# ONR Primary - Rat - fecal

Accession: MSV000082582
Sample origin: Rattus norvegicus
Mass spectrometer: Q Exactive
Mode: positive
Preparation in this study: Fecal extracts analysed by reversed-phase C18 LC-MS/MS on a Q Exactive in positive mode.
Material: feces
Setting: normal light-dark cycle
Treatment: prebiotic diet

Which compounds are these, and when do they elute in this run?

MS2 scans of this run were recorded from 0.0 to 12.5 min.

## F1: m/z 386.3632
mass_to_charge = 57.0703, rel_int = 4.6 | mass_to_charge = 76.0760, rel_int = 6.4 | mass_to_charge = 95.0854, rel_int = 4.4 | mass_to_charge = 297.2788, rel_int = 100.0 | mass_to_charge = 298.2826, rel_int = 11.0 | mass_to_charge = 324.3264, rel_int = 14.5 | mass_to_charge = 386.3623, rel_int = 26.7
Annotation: The ion is C23H48NO3+. Class: Fatty Acyls. Retention time: 7.2 min.
Peak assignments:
- 57.0703 = C4H9+
- 76.0760 = C3H10NO+
- 95.0854 = C7H11+
- 297.2788 = C19H37O2+
- 324.3264 = C21H42NO+
- 386.3623 = precursor

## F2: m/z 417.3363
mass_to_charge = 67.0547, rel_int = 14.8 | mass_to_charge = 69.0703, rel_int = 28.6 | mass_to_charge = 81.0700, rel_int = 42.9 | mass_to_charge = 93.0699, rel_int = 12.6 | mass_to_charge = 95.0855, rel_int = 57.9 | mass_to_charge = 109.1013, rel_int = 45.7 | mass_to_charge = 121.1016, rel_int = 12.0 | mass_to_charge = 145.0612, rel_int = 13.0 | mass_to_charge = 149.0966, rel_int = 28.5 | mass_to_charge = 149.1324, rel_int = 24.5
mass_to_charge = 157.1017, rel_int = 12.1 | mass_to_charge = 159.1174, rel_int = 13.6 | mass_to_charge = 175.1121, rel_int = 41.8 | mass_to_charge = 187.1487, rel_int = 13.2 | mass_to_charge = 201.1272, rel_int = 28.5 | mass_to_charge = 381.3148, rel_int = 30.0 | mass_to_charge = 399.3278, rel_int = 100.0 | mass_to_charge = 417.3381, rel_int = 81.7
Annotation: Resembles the [M+H-H2O]+ spectrum of cholestan-6-oxo-3,5-diol (LMST01010126) (CC(C)CCCC(C)C1CCC2C3CC(=O)C4(O)CC(O)CCC4(C)C3CCC12C, m/z 401.3414); the precursor differs by +O. That gives C27H45O3+. Probably an extra oxygen (hydroxylated or oxidized form); the site is not known. The scaffold is a hypothesis. Retention time: 6.0 min.
Peak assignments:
- 67.0547 = C5H7+
- 69.0703 = C5H9+
- 81.0700 = C6H9+
- 93.0699 = C7H9+
- 95.0855 = C7H11+
- 109.1013 = C8H13+
- 121.1016 = C9H13+
- 149.0966 = C10H13O+
- 149.1324 = C11H17+
- 157.1017 = C12H13+
- 159.1174 = C12H15+
- 175.1121 = C12H15O+
- 187.1487 = C14H19+
- 201.1272 = C14H17O+
- 381.3148 = C27H41O+
- 399.3278 = C27H43O2+
- 417.3381 = precursor

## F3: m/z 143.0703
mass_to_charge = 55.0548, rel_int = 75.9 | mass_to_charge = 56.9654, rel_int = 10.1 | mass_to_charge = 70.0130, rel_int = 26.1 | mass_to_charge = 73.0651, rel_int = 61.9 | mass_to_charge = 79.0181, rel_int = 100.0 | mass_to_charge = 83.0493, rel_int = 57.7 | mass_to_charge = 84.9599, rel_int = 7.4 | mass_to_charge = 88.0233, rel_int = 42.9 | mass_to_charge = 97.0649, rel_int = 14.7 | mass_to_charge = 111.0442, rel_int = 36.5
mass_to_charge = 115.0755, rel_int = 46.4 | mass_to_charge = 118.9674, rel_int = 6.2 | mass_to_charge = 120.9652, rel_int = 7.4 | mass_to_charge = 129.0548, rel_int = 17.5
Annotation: The ion is C7H11O3+. Retention time: 7.0 min.
Chance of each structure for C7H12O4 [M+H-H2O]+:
- 0.18 Methyl hexanedioate, COC(=O)CCCCC(=O)O
- 0.82 other
Peak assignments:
- 55.0548 = C4H7+
- 73.0651 = C4H9O+
- 79.0181 = C5H3O+
- 83.0493 = C5H7O+
- 97.0649 = C6H9O+
- 111.0442 = C6H7O2+
- 115.0755 = C6H11O2+
- 129.0548 = C6H9O3+

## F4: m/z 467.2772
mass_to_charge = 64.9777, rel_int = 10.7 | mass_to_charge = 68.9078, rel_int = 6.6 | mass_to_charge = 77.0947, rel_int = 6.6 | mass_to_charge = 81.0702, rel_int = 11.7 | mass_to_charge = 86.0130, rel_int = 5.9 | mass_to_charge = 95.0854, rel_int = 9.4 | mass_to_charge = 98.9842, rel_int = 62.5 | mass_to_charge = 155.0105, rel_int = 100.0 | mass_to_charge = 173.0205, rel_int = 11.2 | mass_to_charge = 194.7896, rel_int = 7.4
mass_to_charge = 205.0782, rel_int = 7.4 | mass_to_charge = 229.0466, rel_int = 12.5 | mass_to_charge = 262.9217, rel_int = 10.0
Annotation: Ion C22H44O8P+, likely [M+H]+ of C22H43O8P; structure open. Class: Glycerophospholipids. Retention time: 6.1 min.
Peak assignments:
- 81.0702 = C6H9+
- 95.0854 = C7H11+
- 98.9842 = H4O4P+
- 155.0105 = C3H8O5P+
- 173.0205 = C3H10O6P+
- 229.0466 = C6H14O7P+

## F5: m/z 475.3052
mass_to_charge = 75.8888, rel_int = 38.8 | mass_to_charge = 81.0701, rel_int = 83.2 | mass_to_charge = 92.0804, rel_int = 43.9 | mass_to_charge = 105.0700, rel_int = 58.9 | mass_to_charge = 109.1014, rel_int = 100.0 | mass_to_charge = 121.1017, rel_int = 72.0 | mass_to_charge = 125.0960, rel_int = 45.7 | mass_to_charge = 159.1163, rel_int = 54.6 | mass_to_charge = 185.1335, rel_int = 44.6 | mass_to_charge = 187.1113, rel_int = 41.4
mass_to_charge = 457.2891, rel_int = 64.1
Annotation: The ion is C28H43O6+. Retention time: 4.7 min.
Chance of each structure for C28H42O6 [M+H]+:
- 0.19 CC(CCC(=O)OCC=CCO)C1CCC2C3C(=O)CC4CC(O)CCC4(C)C3CC(=O)C12C
- 0.09 Fornicatin E, C=C(C)C1CC(O)C2=C(C(=O)CC3(C)C(C(C)CCC(=O)OC)CCC23C)C1(C)CCC(=O)O
- 0.72 other
Peak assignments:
- 81.0701 = C6H9+
- 105.0700 = C8H9+
- 109.1014 = C8H13+
- 121.1017 = C9H13+
- 125.0960 = C8H13O+
- 159.1163 = C12H15+
- 185.1335 = C14H17+
- 187.1113 = C13H15O+

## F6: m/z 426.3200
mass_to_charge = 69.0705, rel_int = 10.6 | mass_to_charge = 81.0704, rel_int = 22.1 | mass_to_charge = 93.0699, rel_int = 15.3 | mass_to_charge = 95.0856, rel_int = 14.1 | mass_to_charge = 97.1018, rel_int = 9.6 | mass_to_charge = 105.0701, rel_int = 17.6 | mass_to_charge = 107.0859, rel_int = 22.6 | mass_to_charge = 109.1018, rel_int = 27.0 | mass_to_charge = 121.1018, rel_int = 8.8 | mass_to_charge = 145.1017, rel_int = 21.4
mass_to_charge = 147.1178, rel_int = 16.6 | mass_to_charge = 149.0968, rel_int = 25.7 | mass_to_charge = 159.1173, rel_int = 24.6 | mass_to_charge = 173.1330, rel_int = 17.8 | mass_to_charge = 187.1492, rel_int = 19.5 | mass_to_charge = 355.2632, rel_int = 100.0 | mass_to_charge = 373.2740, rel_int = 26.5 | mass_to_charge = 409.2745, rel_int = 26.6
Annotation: Ion C24H44NO5+, likely [M+NH4]+ of C24H40O5; structure open. Class: Steroids and steroid derivatives. Retention time: 4.9 min.
Peak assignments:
- 69.0705 = C5H9+
- 81.0704 = C6H9+
- 93.0699 = C7H9+
- 95.0856 = C7H11+
- 97.1018 = C7H13+
- 105.0701 = C8H9+
- 107.0859 = C8H11+
- 109.1018 = C8H13+
- 121.1018 = C9H13+
- 145.1017 = C11H13+
- 147.1178 = C11H15+
- 149.0968 = C10H13O+
- 159.1173 = C12H15+
- 173.1330 = C13H17+
- 187.1492 = C14H19+
- 355.2632 = C24H35O2+
- 373.2740 = C24H37O3+

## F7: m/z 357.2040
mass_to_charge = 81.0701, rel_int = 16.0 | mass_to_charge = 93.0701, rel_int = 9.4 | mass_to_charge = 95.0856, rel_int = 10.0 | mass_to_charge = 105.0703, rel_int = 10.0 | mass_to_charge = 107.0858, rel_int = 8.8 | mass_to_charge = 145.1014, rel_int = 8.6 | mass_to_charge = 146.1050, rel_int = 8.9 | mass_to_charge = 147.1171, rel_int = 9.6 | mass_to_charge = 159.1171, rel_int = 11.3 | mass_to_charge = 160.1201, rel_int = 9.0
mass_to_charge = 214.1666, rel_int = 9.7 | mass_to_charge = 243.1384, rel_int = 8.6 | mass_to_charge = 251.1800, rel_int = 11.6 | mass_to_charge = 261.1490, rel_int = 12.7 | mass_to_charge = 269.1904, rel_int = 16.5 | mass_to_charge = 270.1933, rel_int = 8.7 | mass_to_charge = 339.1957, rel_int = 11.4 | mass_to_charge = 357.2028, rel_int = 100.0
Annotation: Ion C20H30NaO4+, likely [M+Na]+ of C20H30O4; structure open. Retention time: 4.4 min.
Peak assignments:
- 81.0701 = C6H9+
- 93.0701 = C7H9+
- 95.0856 = C7H11+
- 105.0703 = C8H9+
- 107.0858 = C8H11+
- 145.1014 = C11H13+
- 147.1171 = C11H15+
- 159.1171 = C12H15+
- 243.1384 = C16H19O2+
- 251.1800 = C19H23+
- 261.1490 = C16H21O3+
- 269.1904 = C19H25O+
- 357.2028 = precursor

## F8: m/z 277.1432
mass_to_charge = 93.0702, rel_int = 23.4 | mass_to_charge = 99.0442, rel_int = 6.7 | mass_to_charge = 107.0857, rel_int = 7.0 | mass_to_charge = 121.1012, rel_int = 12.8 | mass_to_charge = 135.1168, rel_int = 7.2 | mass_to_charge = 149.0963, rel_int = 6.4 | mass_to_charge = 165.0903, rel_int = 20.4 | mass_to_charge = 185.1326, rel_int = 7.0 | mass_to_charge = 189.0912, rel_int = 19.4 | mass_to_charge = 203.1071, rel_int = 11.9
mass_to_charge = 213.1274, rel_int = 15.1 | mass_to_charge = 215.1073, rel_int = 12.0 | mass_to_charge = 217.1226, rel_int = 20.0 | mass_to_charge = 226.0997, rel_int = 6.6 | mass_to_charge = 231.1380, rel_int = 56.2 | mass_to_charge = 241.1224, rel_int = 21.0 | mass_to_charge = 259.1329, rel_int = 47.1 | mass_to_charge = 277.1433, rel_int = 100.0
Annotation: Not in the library, but it fragments like a known compound (CC(C(=O)O)=C1CCC2(C)CCC(=O)C(C)C2C1=O) offset by +12.0000 = +C. Ion C16H21O4+, neutral C16H20O4. The link is tentative. Retention time: 4.0 min.
Peak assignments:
- 93.0702 = C7H9+
- 107.0857 = C8H11+
- 121.1012 = C9H13+
- 135.1168 = C10H15+
- 149.0963 = C10H13O+
- 185.1326 = C14H17+
- 189.0912 = C12H13O2+
- 203.1071 = C13H15O2+
- 213.1274 = C15H17O+
- 217.1226 = C14H17O2+
- 231.1380 = C15H19O2+
- 241.1224 = C16H17O2+
- 259.1329 = C16H19O3+
- 277.1433 = precursor

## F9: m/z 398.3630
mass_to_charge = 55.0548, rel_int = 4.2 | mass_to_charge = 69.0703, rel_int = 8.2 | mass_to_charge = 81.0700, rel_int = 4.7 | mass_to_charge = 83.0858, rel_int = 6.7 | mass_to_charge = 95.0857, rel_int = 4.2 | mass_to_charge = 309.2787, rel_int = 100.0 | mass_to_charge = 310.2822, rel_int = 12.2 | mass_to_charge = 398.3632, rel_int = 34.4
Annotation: The ion is C24H48NO3+. Class: Fatty Acyls. Retention time: 7.0 min.
Chance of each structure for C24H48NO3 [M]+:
- 0.46 CCCCCCCCC=CCCCCCCCC(=O)OCC[N+](C)(C)CCO
- 0.54 other
Peak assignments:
- 55.0548 = C4H7+
- 69.0703 = C5H9+
- 81.0700 = C6H9+
- 83.0858 = C6H11+
- 95.0857 = C7H11+
- 309.2787 = C20H37O2+
- 398.3632 = precursor

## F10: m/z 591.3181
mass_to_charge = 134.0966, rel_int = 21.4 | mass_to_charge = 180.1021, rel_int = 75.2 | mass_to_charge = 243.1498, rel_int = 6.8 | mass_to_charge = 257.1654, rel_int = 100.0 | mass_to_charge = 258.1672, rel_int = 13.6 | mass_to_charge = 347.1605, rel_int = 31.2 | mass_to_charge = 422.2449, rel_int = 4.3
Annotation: Ion C33H43N4O6+, likely [M+H]+ of C33H42N4O6; structure open. Class: Tetrapyrroles and derivatives. Retention time: 5.5 min.
Peak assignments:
- 134.0966 = C9H12N+
- 180.1021 = C10H14NO2+
- 243.1498 = C15H19N2O+
- 257.1654 = C16H21N2O+
- 347.1605 = C18H23N2O5+
- 422.2449 = C25H32N3O3+

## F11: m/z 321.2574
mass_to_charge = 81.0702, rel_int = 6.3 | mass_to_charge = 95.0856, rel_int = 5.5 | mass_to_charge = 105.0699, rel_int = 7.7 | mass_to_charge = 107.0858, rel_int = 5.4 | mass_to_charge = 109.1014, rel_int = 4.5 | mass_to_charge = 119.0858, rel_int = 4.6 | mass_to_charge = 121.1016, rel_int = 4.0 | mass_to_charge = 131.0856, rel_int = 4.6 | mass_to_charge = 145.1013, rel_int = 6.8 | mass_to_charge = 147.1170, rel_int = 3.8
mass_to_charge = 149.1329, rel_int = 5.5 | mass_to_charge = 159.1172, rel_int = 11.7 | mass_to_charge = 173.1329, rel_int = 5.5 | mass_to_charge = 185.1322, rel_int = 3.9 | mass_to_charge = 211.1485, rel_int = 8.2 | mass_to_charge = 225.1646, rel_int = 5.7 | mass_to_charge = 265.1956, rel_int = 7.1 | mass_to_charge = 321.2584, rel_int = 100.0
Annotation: The ion is C24H33+. Another ion of the same compound would help confirm this. Retention time: 5.1 min.
Peak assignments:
- 81.0702 = C6H9+
- 95.0856 = C7H11+
- 105.0699 = C8H9+
- 107.0858 = C8H11+
- 109.1014 = C8H13+
- 119.0858 = C9H11+
- 121.1016 = C9H13+
- 131.0856 = C10H11+
- 145.1013 = C11H13+
- 147.1170 = C11H15+
- 149.1329 = C11H17+
- 159.1172 = C12H15+
- 173.1329 = C13H17+
- 185.1322 = C14H17+
- 211.1485 = C16H19+
- 225.1646 = C17H21+
- 265.1956 = C20H25+
- 321.2584 = precursor

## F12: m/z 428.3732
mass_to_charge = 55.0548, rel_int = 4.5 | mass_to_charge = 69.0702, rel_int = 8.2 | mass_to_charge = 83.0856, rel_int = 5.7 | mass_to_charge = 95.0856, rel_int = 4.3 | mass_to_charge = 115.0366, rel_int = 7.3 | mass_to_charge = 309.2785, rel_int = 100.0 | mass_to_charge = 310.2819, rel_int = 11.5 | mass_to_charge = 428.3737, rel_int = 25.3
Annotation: The ion is C25H50NO4+. Retention time: 6.8 min.
Peak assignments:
- 55.0548 = C4H7+
- 69.0702 = C5H9+
- 83.0856 = C6H11+
- 95.0856 = C7H11+
- 309.2785 = C20H37O2+
- 428.3737 = precursor

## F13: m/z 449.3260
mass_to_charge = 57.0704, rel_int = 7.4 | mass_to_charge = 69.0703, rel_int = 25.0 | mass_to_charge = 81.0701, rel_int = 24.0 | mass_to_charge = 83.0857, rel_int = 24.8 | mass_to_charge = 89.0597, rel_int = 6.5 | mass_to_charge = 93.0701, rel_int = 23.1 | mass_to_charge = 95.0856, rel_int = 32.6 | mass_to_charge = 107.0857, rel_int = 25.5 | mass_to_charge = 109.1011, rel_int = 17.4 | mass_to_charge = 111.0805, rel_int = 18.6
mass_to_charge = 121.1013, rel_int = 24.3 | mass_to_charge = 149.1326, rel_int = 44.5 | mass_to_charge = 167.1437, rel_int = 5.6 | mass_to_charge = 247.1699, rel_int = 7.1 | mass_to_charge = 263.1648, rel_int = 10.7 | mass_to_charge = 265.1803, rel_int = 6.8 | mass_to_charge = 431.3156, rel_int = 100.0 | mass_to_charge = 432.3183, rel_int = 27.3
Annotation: The ion is C27H45O5+. Retention time: 6.2 min.
Peak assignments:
- 57.0704 = C4H9+
- 69.0703 = C5H9+
- 81.0701 = C6H9+
- 83.0857 = C6H11+
- 93.0701 = C7H9+
- 95.0856 = C7H11+
- 107.0857 = C8H11+
- 109.1011 = C8H13+
- 111.0805 = C7H11O+
- 121.1013 = C9H13+
- 149.1326 = C11H17+
- 167.1437 = C11H19O+
- 247.1699 = C16H23O2+
- 263.1648 = C16H23O3+
- 265.1803 = C16H25O3+
- 431.3156 = C27H43O4+

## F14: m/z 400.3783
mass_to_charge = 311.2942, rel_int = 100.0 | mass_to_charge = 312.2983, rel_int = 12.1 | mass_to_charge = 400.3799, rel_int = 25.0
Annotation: The ion is C24H50NO3+. Retention time: 8.1 min.
Chance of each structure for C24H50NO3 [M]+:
- 0.42 2-hydroxyethyl-dimethyl-(2-octadecanoyloxyethyl)azanium, CCCCCCCCCCCCCCCCCC(=O)OCC[N+](C)(C)CCO
- 0.58 other
Peak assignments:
- 311.2942 = C20H39O2+
- 400.3799 = precursor

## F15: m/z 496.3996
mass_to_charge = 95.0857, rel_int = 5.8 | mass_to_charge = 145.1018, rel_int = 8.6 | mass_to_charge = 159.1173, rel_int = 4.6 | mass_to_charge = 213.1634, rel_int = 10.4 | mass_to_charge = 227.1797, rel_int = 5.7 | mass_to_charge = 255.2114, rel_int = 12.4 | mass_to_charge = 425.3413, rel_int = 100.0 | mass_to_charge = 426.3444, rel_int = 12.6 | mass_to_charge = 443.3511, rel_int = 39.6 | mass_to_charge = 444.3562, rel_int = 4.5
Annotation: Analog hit: trihydroxycholestanoic acid | CC(CCCC(C)C1CCC2C3C(O)CC4CC(O)CCC4(C)C3CC(O)C12C)C(=O)O | [M+NH4]+ | delta +28.0313 | +C2H4. Likely C29H50O5, observed as [M+NH4]+. Treat the relationship as a lead only. Retention time: 6.5 min.
Peak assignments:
- 95.0857 = C7H11+
- 145.1018 = C11H13+
- 159.1173 = C12H15+
- 213.1634 = C16H21+
- 227.1797 = C17H23+
- 255.2114 = C19H27+
- 425.3413 = C29H45O2+
- 443.3511 = C29H47O3+
